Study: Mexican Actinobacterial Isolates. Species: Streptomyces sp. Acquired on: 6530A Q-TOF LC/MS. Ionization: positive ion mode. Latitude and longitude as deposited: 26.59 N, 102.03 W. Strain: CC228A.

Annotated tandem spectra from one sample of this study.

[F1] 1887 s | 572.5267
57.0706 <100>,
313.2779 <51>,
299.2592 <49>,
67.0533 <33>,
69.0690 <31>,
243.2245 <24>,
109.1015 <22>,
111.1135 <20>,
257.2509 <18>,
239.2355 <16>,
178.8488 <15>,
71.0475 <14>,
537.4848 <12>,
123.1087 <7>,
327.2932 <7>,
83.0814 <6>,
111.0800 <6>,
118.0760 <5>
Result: Ion formula C34H70NO5+; adduct and structure open. Likely class: Glycerolipids. Confidence 0.95.
Fragment ions: m/z 57.0706 C4H9+ | m/z 67.0533 C5H7+ | m/z 69.0690 C5H9+ | m/z 71.0475 C4H7O+ | m/z 109.1015 C8H13+ | m/z 111.0800 C7H11O+ | m/z 239.2355 C16H31O+ | m/z 299.2592 C18H35O3+ | m/z 327.2932 C20H39O3+ | m/z 537.4848 C34H65O4+ (H2O + NH3 lost)

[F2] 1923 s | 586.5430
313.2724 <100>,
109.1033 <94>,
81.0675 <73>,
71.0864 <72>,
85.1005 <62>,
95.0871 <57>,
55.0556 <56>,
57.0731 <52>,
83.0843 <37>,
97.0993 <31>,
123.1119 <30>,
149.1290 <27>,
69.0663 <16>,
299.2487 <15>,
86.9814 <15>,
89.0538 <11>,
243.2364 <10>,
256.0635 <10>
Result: Level 3: DG 16:0_16:0 | C35H68O5 | [M+NH4]+.
Fragment ions: m/z 55.0556 C4H7+ | m/z 71.0864 C5H11+ | m/z 83.0843 C6H11+ | m/z 85.1005 C6H13+ | m/z 95.0871 C7H11+ | m/z 313.2724 C19H37O3+

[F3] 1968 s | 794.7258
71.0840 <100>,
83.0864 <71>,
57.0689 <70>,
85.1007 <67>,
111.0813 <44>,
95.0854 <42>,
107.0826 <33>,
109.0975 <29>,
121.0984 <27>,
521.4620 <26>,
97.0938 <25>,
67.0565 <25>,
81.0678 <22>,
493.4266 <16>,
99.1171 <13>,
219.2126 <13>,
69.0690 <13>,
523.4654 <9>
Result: Ion formula probably C49H96NO6+.
Fragment ions: m/z 57.0689 C4H9+ | m/z 69.0690 C5H9+ | m/z 71.0840 C5H11+ | m/z 83.0864 C6H11+ | m/z 85.1007 C6H13+ | m/z 95.0854 C7H11+ | m/z 99.1171 C7H15+ | m/z 111.0813 C7H11O+ | m/z 219.2126 C16H27+ | m/z 493.4266 C31H57O4+ | m/z 521.4620 C33H61O4+

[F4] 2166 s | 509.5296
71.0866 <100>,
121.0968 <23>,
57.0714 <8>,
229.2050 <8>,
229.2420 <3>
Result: Ion formula C34H69O2+; adduct and structure open. Confidence 0.93.
Ranked candidates for C34H68O2 [M+H]+: 1-O-hexadecyl octadecanoate, CCCCCCCCCCCCCCCCCC(=O)OCCCCCCCCCCCCCCCC (0.28) | Heptadecyl heptadecanoate, CCCCCCCCCCCCCCCCCOC(=O)CCCCCCCCCCCCCCCC (0.12) | 1-O-octadecanyl hexadecanoate, CCCCCCCCCCCCCCCCCCOC(=O)CCCCCCCCCCCCCCC (0.05) | heptyl heptacosanoate, CCCCCCCCCCCCCCCCCCCCCCCCCCC(=O)OCCCCCCC (0.05) | 14-methylpentadecyl octadecanoate, CCCCCCCCCCCCCCCCCC(=O)OCCCCCCCCCCCCCC(C)C (0.05) | other (0.45)
Fragment ions: m/z 57.0714 C4H9+ | m/z 71.0866 C5H11+
